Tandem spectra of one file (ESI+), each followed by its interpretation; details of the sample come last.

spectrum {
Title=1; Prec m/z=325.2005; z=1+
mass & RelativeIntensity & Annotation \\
121.101 & 999 & C9H13+ \\
123.081 & 877 & C8H11O+ \\
95.086 & 761 & C7H11+ \\
109.101 & 736 & C8H13+ \\
127.075 & 696 & C7H11O2+ \\
107.086 & 680 & C8H11+ \\
113.060 & 671 & C6H9O2+ \\
97.065 & 596 & C6H9O+ \\
99.081 & 583 & C6H11O+ \\
125.096 & 563 & C8H13O+ \\
109.065 & 547 & C7H9O+ \\
137.096 & 515 & C9H13O+ \\
81.070 & 464 & C6H9+ \\
119.086 & 453 & C9H11+ \\
133.101 & 449 & C10H13+ \\
135.117 & 418 & C10H15+ \\
111.081 & 408 & C7H11O+ \\
123.117 & 385 & C9H15+ \\
}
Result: Ion formula probably C18H29O5+. (p = 0.76). Eluted at 9.0 min.

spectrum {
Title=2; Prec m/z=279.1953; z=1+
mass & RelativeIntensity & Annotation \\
279.195 & 999 & C17H27O3+ (precursor) \\
233.154 & 420 & C15H21O2+ (C2H6O lost) \\
261.185 & 326 & C17H25O2+ (H2O lost) \\
95.086 & 240 & C7H11+ \\
109.101 & 230 & C8H13+ \\
223.133 & 180 & C13H19O3+ (C4H8 lost) \\
107.086 & 165 & C8H11+ \\
81.070 & 153 & C6H9+ \\
147.117 & 140 & C11H15+ \\
159.117 & 135 & C12H15+ \\
135.117 & 135 & C10H15+ \\
121.101 & 134 & C9H13+ \\
133.101 & 131 & C10H13+ \\
111.081 & 125 & C7H11O+ \\
119.086 & 122 & C9H11+ \\
251.047 & 120 &  \\
151.112 & 107 & C10H15O+ \\
93.070 & 102 & C7H9+ \\
}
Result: C17H27O3+; most likely C17H26O3 as [M+H]+. No structure assigned. (p = 0.85). Eluted at 9.6 min.

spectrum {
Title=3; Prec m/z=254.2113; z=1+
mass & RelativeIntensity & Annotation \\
254.212 & 999 & C15H28NO2+ (precursor) \\
208.206 & 540 & C14H26N+ (CH2O2 lost) \\
95.086 & 353 & C7H11+ \\
109.101 & 344 & C8H13+ \\
81.070 & 238 & C6H9+ \\
152.143 & 206 & C10H18N+ \\
135.117 & 193 & C10H15+ \\
121.101 & 190 & C9H13+ \\
83.086 & 169 & C6H11+ \\
138.128 & 162 & C9H16N+ \\
236.201 & 152 & C15H26NO+ (H2O lost) \\
191.179 & 147 & C14H23+ (CH5NO2 lost) \\
218.162 & 138 &  \\
236.173 & 126 &  \\
107.086 & 125 & C8H11+ \\
93.070 & 124 & C7H9+ \\
97.102 & 111 & C7H13+ \\
166.158 & 102 &  \\
}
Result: The ion is C15H28NO2+. (p = 0.99). Eluted at 8.8 min.

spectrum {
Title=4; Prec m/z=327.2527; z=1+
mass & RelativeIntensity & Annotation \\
95.086 & 999 & C7H11+ \\
121.101 & 965 & C9H13+ \\
277.216 & 886 & C18H29O2+ (CH6O2 lost) \\
109.102 & 827 & C8H13+ \\
139.112 & 723 & C9H15O+ \\
81.070 & 721 & C6H9+ \\
98.985 & 643 &  \\
93.070 & 499 & C7H9+ \\
107.086 & 474 & C8H11+ \\
123.117 & 456 & C9H15+ \\
309.245 & 402 &  \\
135.117 & 351 & C10H15+ \\
85.102 & 339 & C6H13+ \\
113.096 & 338 & C7H13O+ \\
295.227 & 331 & C18H31O3+ (CH4O lost) \\
217.143 & 315 & C11H21O4+ \\
291.195 & 293 &  \\
119.086 & 286 & C9H11+ \\
}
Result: C19H35O4+; most likely C19H34O4 as [M+H]+. No structure assigned. Likely class: Fatty Acyls. (p = 0.93). Eluted at 9.6 min.

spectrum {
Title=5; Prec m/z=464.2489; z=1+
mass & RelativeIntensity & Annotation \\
101.060 & 999 & C5H9O2+ \\
247.117 & 377 & C11H19O6+ \\
111.044 & 324 & C6H7O2+ \\
129.055 & 298 & C6H9O3+ \\
201.112 & 271 & C10H17O4+ \\
301.164 & 250 & C15H25O6+ \\
147.065 & 162 & C6H11O4+ \\
183.101 & 115 & C10H15O3+ \\
229.107 & 91 & C11H17O5+ \\
89.060 & 87 & C4H9O2+ \\
83.050 & 48 & C5H7O+ \\
133.086 & 47 & C6H13O3+ \\
319.174 & 44 &  \\
177.112 & 31 &  \\
447.225 & 30 &  \\
}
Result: C21H38NO10+; most likely C21H34O10 as [M+NH4]+. No structure assigned. Likely class: Carboxylic acids and derivatives. (p = 0.97). Eluted at 8.8 min.

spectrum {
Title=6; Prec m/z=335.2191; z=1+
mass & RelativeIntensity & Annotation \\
335.220 & 999 & C18H32NaO4+ (precursor) \\
247.203 & 281 & C15H28NaO+ (C3H4O3 lost) \\
317.209 & 268 & C18H30NaO3+ (H2O lost) \\
273.219 & 81 & C17H30NaO+ (CH2O3 lost) \\
289.215 & 48 & C17H30NaO2+ (CH2O2 lost) \\
109.102 & 20 & C8H13+ \\
259.170 & 19 &  \\
95.086 & 18 & C7H11+ \\
111.006 & 16 & C3H4NaO3+ \\
123.081 & 15 & C8H11O+ \\
107.086 & 13 & C8H11+ \\
121.101 & 13 & C9H13+ \\
119.086 & 11 & C9H11+ \\
81.070 & 11 &  \\
147.117 & 9 &  \\
145.101 & 9 &  \\
133.101 & 9 &  \\
299.200 & 9 &  \\
}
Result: C18H32NaO4+; most likely C18H32O4 as [M+Na]+. No structure assigned. (p = 0.95). Eluted at 9.6 min.

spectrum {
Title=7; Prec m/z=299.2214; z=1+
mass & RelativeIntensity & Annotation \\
109.101 & 999 & C8H13+ \\
95.086 & 823 & C7H11+ \\
217.195 & 466 & C16H25+ (CH6O4 lost) \\
123.117 & 377 & C9H15+ \\
135.117 & 349 & C10H15+ \\
107.086 & 327 & C8H11+ \\
81.070 & 324 & C6H9+ \\
137.132 & 299 & C10H17+ \\
177.164 & 259 & C13H21+ \\
121.101 & 247 & C9H13+ \\
83.086 & 239 & C6H11+ \\
235.206 & 177 & C16H27O+ (CH2O2 + H2O lost) \\
125.096 & 157 & C8H13O+ \\
143.107 & 155 & C8H15O2+ \\
253.216 & 140 & C16H29O2+ (CH2O2 lost) \\
85.065 & 139 & C5H9O+ \\
97.102 & 136 & C7H13+ \\
281.213 & 135 &  \\
}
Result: C17H31O4+; most likely C17H30O4 as [M+H]+. No structure assigned. (p = 0.85). Eluted at 9.3 min.

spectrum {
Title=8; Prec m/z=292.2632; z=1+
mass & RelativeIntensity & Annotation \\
247.206 & 999 & C17H27O+ (C2H7N lost) \\
177.127 & 852 & C12H17O+ \\
292.264 & 643 & C19H34NO+ (precursor) \\
163.112 & 402 & C11H15O+ \\
135.080 & 76 & C9H11O+ \\
191.143 & 73 & C13H19O+ \\
149.096 & 60 & C10H13O+ \\
121.065 & 47 & C8H9O+ \\
}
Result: The ion is C19H34NO+. Likely class: Benzene and substituted derivatives. (p = 1.00). Eluted at 9.1 min.

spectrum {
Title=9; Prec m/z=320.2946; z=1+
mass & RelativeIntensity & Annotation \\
247.206 & 999 & C17H27O+ (C4H11N lost) \\
320.295 & 751 & C21H38NO+ (precursor) \\
177.127 & 354 & C12H17O+ \\
163.112 & 165 & C11H15O+ \\
191.143 & 127 & C13H19O+ \\
149.096 & 105 & C10H13O+ \\
135.081 & 76 & C9H11O+ \\
285.185 & 49 &  \\
109.102 & 46 & C8H13+ \\
303.196 & 42 &  \\
107.086 & 41 & C8H11+ \\
121.065 & 39 &  \\
187.149 & 39 &  \\
205.159 & 37 &  \\
278.212 & 37 &  \\
95.086 & 36 &  \\
81.070 & 35 &  \\
121.101 & 35 &  \\
}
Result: The ion is C21H38NO+. (p = 0.96). Eluted at 9.6 min.

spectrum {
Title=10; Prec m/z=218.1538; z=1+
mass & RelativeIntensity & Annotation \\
119.049 & 999 & C8H7O+ (C6H13N lost) \\
218.154 & 970 & C14H20NO+ (precursor) \\
164.107 & 617 & C10H14NO+ (C4H6 lost) \\
146.096 & 72 & C10H12N+ (C4H8O lost) \\
118.065 & 68 & C8H8N+ \\
109.065 & 38 &  \\
93.070 & 38 &  \\
}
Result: C14H20NO+; most likely C14H19NO as [M+H]+. No structure assigned. Likely class: Benzene and substituted derivatives. (p = 0.98). Eluted at 9.4 min.

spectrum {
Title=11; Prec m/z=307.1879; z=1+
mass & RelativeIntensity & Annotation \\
307.188 & 999 & C16H28NaO4+ (precursor) \\
105.034 & 356 & C7H5O+ \\
243.102 & 305 &  \\
215.107 & 127 &  \\
95.086 & 112 & C7H11+ \\
262.224 & 95 &  \\
109.101 & 82 & C8H13+ \\
107.086 & 70 & C8H11+ \\
171.116 & 64 & C13H15+ \\
123.081 & 62 & C8H11O+ \\
121.102 & 62 & C9H13+ \\
81.070 & 60 & C6H9+ \\
163.112 & 59 & C11H15O+ \\
289.185 & 58 &  \\
289.214 & 55 &  \\
119.086 & 51 & C9H11+ \\
133.101 & 51 & C10H13+ \\
83.086 & 49 & C6H11+ \\
}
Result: The ion is C16H28NaO4+. This ion alone may not settle the call. (p = 0.91). Eluted at 9.5 min.

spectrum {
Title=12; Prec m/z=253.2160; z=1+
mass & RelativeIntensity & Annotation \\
141.091 & 999 & C8H13O2+ \\
253.216 & 525 & C16H29O2+ (precursor) \\
135.117 & 426 & C10H15+ \\
197.153 & 361 & C12H21O2+ (C4H8 lost) \\
95.086 & 250 & C7H11+ \\
209.190 & 243 & C14H25O+ (C2H4O lost) \\
107.086 & 231 & C8H11+ \\
109.102 & 218 & C8H13+ \\
127.075 & 198 & C7H11O2+ \\
121.101 & 191 & C9H13+ \\
153.127 & 180 & C10H17O+ \\
83.086 & 177 & C6H11+ \\
203.179 & 164 & C15H23+ (CH6O2 lost) \\
191.179 & 157 & C14H23+ (C2H6O2 lost) \\
81.070 & 150 & C6H9+ \\
113.060 & 136 & C6H9O2+ \\
119.086 & 121 & C9H11+ \\
125.096 & 116 & C8H13O+ \\
}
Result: The ion is C16H29O2+. (p = 0.98). Eluted at 9.7 min.

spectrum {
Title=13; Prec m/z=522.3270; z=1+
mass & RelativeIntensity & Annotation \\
215.128 & 999 & C11H19O4+ \\
129.055 & 437 & C6H9O3+ \\
415.232 & 433 &  \\
111.044 & 424 & C6H7O2+ \\
287.185 & 317 & C15H27O5+ \\
147.065 & 286 & C6H11O4+ \\
101.060 & 236 & C5H9O2+ \\
201.112 & 217 & C10H17O4+ \\
343.175 & 69 &  \\
83.050 & 61 & C5H7O+ \\
233.138 & 56 & C11H21O5+ \\
183.102 & 42 & C10H15O3+ \\
197.117 & 36 &  \\
179.106 & 31 &  \\
361.185 & 30 &  \\
}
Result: C25H48NO10+; most likely C25H44O10 as [M+NH4]+. No structure assigned. (p = 0.96). Eluted at 8.7 min.

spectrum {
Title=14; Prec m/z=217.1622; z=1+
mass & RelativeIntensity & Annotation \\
217.162 & 999 & C12H25OS+ (precursor) \\
77.006 & 228 & C2H5OS+ \\
91.022 & 141 & C3H7OS+ \\
97.102 & 133 & C7H13+ \\
85.102 & 95 & C6H13+ \\
83.086 & 91 & C6H11+ \\
111.117 & 83 & C8H15+ \\
105.037 & 75 & C4H9OS+ \\
119.053 & 71 & C5H11OS+ (C7H14 lost) \\
157.101 & 45 &  \\
80.948 & 36 &  \\
109.101 & 35 & C8H13+ \\
199.112 & 35 &  \\
199.149 & 32 &  \\
87.027 & 30 & C4H7S+ \\
95.086 & 30 & C7H11+ \\
133.068 & 26 & C6H13OS+ (C6H12 lost) \\
161.099 & 25 & C8H17OS+ (C4H8 lost) \\
}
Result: C12H25OS+; most likely C12H24OS as [M+H]+. No structure assigned. (p = 0.91). Eluted at 8.9 min.

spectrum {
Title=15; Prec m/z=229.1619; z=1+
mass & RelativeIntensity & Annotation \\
229.162 & 999 & C13H25OS+ (precursor) \\
109.101 & 125 & C8H13+ \\
123.117 & 115 & C9H15+ \\
95.086 & 90 & C7H11+ \\
83.086 & 81 & C6H11+ \\
81.070 & 73 & C6H9+ \\
91.022 & 65 & C3H7OS+ \\
97.102 & 51 & C7H13+ \\
77.006 & 39 & C2H5OS+ \\
179.179 & 38 & C13H23+ (H2OS lost) \\
99.081 & 37 & C6H11O+ \\
175.148 & 35 & C13H19+ (H6OS lost) \\
135.117 & 31 & C10H15+ (C3H10OS lost) \\
111.044 & 23 &  \\
105.037 & 22 & C4H9OS+ \\
119.086 & 22 & C9H11+ \\
137.132 & 20 & C10H17+ (C3H8OS lost) \\
107.086 & 18 & C8H11+ \\
}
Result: The ion is C13H25OS+. (p = 0.94). Eluted at 8.7 min.

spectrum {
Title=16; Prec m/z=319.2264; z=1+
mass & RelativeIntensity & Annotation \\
135.117 & 999 & C10H15+ \\
319.226 & 856 & C20H31O3+ (precursor) \\
301.216 & 356 &  \\
107.086 & 284 & C8H11+ \\
283.205 & 207 & C20H27O+ (2 H2O lost) \\
93.070 & 126 & C7H9+ \\
119.086 & 104 & C9H11+ \\
121.101 & 77 & C9H13+ \\
147.117 & 72 & C11H15+ \\
181.122 & 66 & C11H17O2+ \\
145.101 & 62 & C11H13+ \\
133.101 & 62 & C10H13+ \\
241.159 & 59 & C17H21O+ (C3H10O2 lost) \\
197.132 & 57 &  \\
183.117 & 52 &  \\
255.174 & 51 &  \\
109.101 & 50 & C8H13+ \\
223.148 & 50 & C17H19+ (C3H12O3 lost) \\
}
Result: The ion is C20H31O3+. (p = 1.00). Eluted at 9.0 min.

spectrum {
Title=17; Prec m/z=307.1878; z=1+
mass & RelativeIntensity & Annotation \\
307.188 & 999 & C16H28NaO4+ (precursor) \\
173.154 & 118 & C10H21O2+ \\
115.112 & 83 & C7H15O+ \\
117.091 & 83 & C6H13O2+ \\
95.086 & 42 & C7H11+ \\
289.180 & 40 &  \\
107.086 & 31 & C8H11+ \\
121.101 & 29 & C9H13+ \\
109.101 & 28 & C8H13+ \\
119.086 & 28 & C9H11+ \\
81.070 & 26 & C6H9+ \\
93.070 & 24 & C7H9+ \\
147.117 & 23 & C11H15+ \\
123.081 & 23 & C8H11O+ \\
289.216 & 21 &  \\
133.101 & 21 & C10H13+ \\
145.102 & 20 & C11H13+ \\
109.065 & 18 & C7H9O+ \\
}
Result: The ion is C16H28NaO4+. This ion alone may not settle the call. (p = 0.95). Eluted at 9.1 min.

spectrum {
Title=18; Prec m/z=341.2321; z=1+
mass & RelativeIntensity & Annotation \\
305.211 & 999 & C19H29O3+ (2 H2O lost) \\
287.200 & 934 & C19H27O2+ (3 H2O lost) \\
109.101 & 893 & C8H13+ \\
137.096 & 808 & C9H13O+ \\
177.127 & 640 & C12H17O+ \\
277.216 & 626 & C18H29O2+ (CH2O2 + H2O lost) \\
95.086 & 621 & C7H11+ \\
149.132 & 581 & C11H17+ \\
121.101 & 571 & C9H13+ \\
269.190 & 480 & C19H25O+ (H8O4 lost) \\
235.205 & 434 & C16H27O+ \\
151.148 & 429 & C11H19+ \\
151.112 & 413 & C10H15O+ \\
295.228 & 409 & C18H31O3+ (CH2O2 lost) \\
107.086 & 352 & C8H11+ \\
155.107 & 343 & C9H15O2+ \\
123.117 & 341 & C9H15+ \\
323.222 & 335 & C19H31O4+ (H2O lost) \\
}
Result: The ion is C19H33O5+. (p = 0.92). Eluted at 9.2 min.

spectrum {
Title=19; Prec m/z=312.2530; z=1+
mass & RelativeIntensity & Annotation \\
277.216 & 999 & C18H29O2+ (H2O + NH3 lost) \\
295.226 & 392 & C18H31O3+ (NH3 lost) \\
95.050 & 267 & C6H7O+ \\
294.243 & 255 & C18H32NO2+ (H2O lost) \\
210.121 & 185 &  \\
238.115 & 167 &  \\
95.086 & 89 & C7H11+ \\
209.117 & 82 &  \\
81.070 & 81 & C6H9+ \\
121.101 & 79 & C9H13+ \\
235.205 & 77 & C16H27O+ (C2H7NO2 lost) \\
149.023 & 74 &  \\
135.117 & 67 & C10H15+ \\
93.070 & 63 & C7H9+ \\
107.086 & 60 & C8H11+ \\
237.112 & 52 &  \\
109.101 & 44 & C8H13+ \\
133.101 & 42 & C10H13+ \\
}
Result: The ion is C18H34NO3+. (p = 1.00). Eluted at 9.2 min.

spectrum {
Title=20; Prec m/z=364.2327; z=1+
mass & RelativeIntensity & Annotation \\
115.076 & 999 & C6H11O2+ \\
215.128 & 329 & C11H19O4+ \\
329.197 & 231 & C17H29O6+ (H2O + NH3 lost) \\
129.055 & 165 & C6H9O3+ \\
111.044 & 150 & C6H7O2+ \\
101.060 & 109 & C5H9O2+ \\
261.133 & 108 & C12H21O6+ \\
147.065 & 94 & C6H11O4+ \\
197.133 & 33 &  \\
}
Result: C17H34NO7+; most likely C17H30O7 as [M+NH4]+. No structure assigned. (p = 0.98). Eluted at 8.9 min.

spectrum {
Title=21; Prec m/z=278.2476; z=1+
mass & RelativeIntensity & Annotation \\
233.190 & 999 & C16H25O+ (C2H7N lost) \\
278.249 & 522 & C18H32NO+ (precursor) \\
135.080 & 387 & C9H11O+ \\
149.096 & 136 & C10H13O+ \\
121.065 & 40 &  \\
}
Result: The ion is C18H32NO+. (p = 0.99). Eluted at 8.7 min.

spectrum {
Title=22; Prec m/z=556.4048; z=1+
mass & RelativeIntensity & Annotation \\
115.076 & 999 & C6H11O2+ \\
117.091 & 741 & C6H13O2+ \\
175.133 & 306 & C9H19O3+ \\
97.065 & 209 & C6H9O+ \\
233.175 & 105 & C12H25O4+ \\
99.081 & 48 & C6H11O+ \\
173.118 & 40 & C9H17O3+ \\
}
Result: C27H58NO10+; most likely C27H54O10 as [M+NH4]+. No structure assigned. (p = 0.97). Eluted at 8.8 min.

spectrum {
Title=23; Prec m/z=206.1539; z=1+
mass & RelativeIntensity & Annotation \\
133.065 & 999 & C9H9O+ (C4H11N lost) \\
206.154 & 950 & C13H20NO+ (precursor) \\
100.076 & 111 & C5H10NO+ \\
119.049 & 104 & C8H7O+ (C5H13N lost) \\
123.081 & 43 & C8H11O+ (C5H9N lost) \\
}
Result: C13H20NO+; most likely C13H19NO as [M+H]+. No structure assigned. Likely class: Benzene and substituted derivatives. (p = 0.99). Eluted at 8.8 min.

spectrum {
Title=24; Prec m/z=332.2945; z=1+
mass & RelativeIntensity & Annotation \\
219.174 & 999 & C15H23O+ \\
332.294 & 698 & C22H38NO+ (precursor) \\
114.128 & 379 & C7H16N+ \\
95.086 & 38 &  \\
279.231 & 35 &  \\
109.101 & 31 &  \\
}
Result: The ion is C22H38NO+. (p = 1.00). Eluted at 9.5 min.

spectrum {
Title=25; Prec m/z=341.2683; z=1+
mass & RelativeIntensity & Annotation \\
89.060 & 999 &  \\
133.086 & 635 &  \\
135.117 & 214 & C10H15+ \\
107.086 & 130 & C8H11+ \\
209.190 & 119 & C14H25O+ \\
95.086 & 91 & C7H11+ \\
121.101 & 81 & C9H13+ \\
109.101 & 78 & C8H13+ \\
93.070 & 70 & C7H9+ \\
81.070 & 51 & C6H9+ \\
191.179 & 50 & C14H23+ \\
99.044 & 43 & C5H7O2+ \\
149.133 & 42 & C11H17+ \\
119.086 & 41 & C9H11+ \\
83.086 & 38 &  \\
153.128 & 32 &  \\
123.081 & 31 &  \\
}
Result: C20H37O4+; most likely C20H36O4 as [M+H]+. No structure assigned. (p = 0.75). Eluted at 9.7 min.

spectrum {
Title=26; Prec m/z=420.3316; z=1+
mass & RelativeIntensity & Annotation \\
135.117 & 999 & C10H15+ \\
195.123 & 833 & C8H19O5+ \\
89.060 & 383 &  \\
107.086 & 309 & C8H11+ \\
191.179 & 287 & C14H23+ \\
95.086 & 265 & C7H11+ \\
121.101 & 247 & C9H13+ \\
133.086 & 203 &  \\
109.101 & 167 & C8H13+ \\
83.086 & 148 & C6H11+ \\
93.070 & 140 & C7H9+ \\
153.127 & 139 & C10H17O+ \\
149.132 & 128 & C11H17+ \\
119.086 & 62 & C9H11+ \\
107.071 & 58 & C4H11O3+ \\
97.065 & 57 & C6H9O+ \\
177.112 & 56 &  \\
209.190 & 48 & C14H25O+ \\
}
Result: C22H46NO6+; most likely C22H42O6 as [M+NH4]+. No structure assigned. (p = 0.91). Eluted at 9.7 min.

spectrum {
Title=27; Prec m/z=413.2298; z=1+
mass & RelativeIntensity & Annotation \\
243.099 & 999 & C8H20O6P+ \\
143.010 & 496 & C2H8O5P+ \\
98.985 & 434 & H4O4P+ \\
343.188 & 371 & C14H32O7P+ (C4H6O lost) \\
199.073 & 280 & C6H16O5P+ \\
83.086 & 234 & C6H11+ \\
101.097 & 227 & C6H13O+ \\
125.000 & 168 & C2H6O4P+ \\
115.076 & 117 & C6H11O2+ \\
109.102 & 95 & C8H13+ \\
299.161 & 78 &  \\
377.267 & 65 &  \\
413.234 & 54 & C18H38O8P+ (precursor) \\
121.101 & 54 & C9H13+ \\
95.086 & 52 & C7H11+ \\
107.086 & 51 & C8H11+ \\
169.026 & 45 & C4H10O5P+ \\
119.086 & 43 & C9H11+ \\
}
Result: C18H38O8P+; most likely C18H37O8P as [M+H]+. No structure assigned. Likely class: Organic phosphoric acids and derivatives. (p = 0.93). Eluted at 9.4 min.

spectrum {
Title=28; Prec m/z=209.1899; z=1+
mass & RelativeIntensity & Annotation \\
209.190 & 999 & C14H25O+ (precursor) \\
135.117 & 515 & C10H15+ (C4H10O lost) \\
107.086 & 480 & C8H11+ \\
95.086 & 436 & C7H11+ \\
109.102 & 382 & C8H13+ \\
125.096 & 336 & C8H13O+ (C6H12 lost) \\
93.070 & 334 & C7H9+ \\
121.101 & 311 & C9H13+ (C5H12O lost) \\
153.127 & 280 & C10H17O+ (C4H8 lost) \\
149.132 & 274 & C11H17+ (C3H8O lost) \\
79.055 & 190 & C6H7+ \\
191.143 & 187 &  \\
133.102 & 167 &  \\
81.070 & 164 & C6H9+ \\
167.143 & 160 & C11H19O+ (C3H6 lost) \\
97.065 & 154 & C6H9O+ \\
163.149 & 150 & C12H19+ (C2H6O lost) \\
131.086 & 142 &  \\
}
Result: The ion is C14H25O+. (p = 1.00). Eluted at 9.7 min.

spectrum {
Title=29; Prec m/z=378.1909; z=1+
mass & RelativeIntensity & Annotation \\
137.060 & 999 & C8H9O2+ \\
163.075 & 391 & C10H11O2+ \\
109.029 & 154 & C6H5O2+ \\
378.191 & 142 & C20H28NO6+ (precursor) \\
181.086 & 135 & C10H13O3+ \\
225.112 & 130 & C12H17O4+ \\
109.065 & 125 & C7H9O+ \\
135.044 & 118 & C8H7O2+ \\
361.165 & 73 & C20H25O6+ (NH3 lost) \\
91.055 & 53 & C7H7+ \\
107.050 & 44 & C7H7O+ \\
111.044 & 37 &  \\
343.188 & 37 &  \\
81.070 & 35 &  \\
}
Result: The ion is C20H28NO6+. Likely class: Organooxygen compounds. (p = 1.00). Eluted at 9.2 min.

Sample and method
Source given for the study: environmental samples
Instrument: Q Exactive
Run details: setting: reef; depth (m): 10; extract: solid phase extraction (PPL), methanol elution; method: C18 reverse phase, Q Exactive; material: seawater dissolved organic matter
Dataset: DOM samples from Aruba 2019
Repository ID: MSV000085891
